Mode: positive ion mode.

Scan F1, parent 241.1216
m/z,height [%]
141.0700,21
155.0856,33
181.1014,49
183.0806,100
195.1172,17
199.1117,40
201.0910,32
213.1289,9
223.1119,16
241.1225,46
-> Composition C16H17O2+; not identified further. Confidence 0.97. Elutes at 4.1 min.
Fragment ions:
  141.0700 C11H9+ loss of C5H8O2
  155.0856 C12H11+ loss of C4H6O2
  181.1014 C14H13+ loss of C2H4O2
  183.0806 C13H11O+ loss of C3H6O
  195.1172 C15H15+ loss of CH2O2
  199.1117 C14H15O+ loss of C2H2O
  201.0910 C13H13O2+ loss of C3H4
  223.1119 C16H15O+ loss of H2O
  241.1225 precursor

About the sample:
Listed for the study as a whole: Pseudomonas, Bacillus
Instrument: Q Exactive
Study design: Time course of interaction between Pseudomonas and Bacillus in LB medium, sampled at 24, 48, 72 and 96 hours. Cultures include Bacillus strain 3610, Pseudomonas strain 1606, a T6SS-related strain and a triple mutant, plus LB medium controls.
Sample: time: 96 hours; medium: LB
Data set: Pseud Bac timecourse
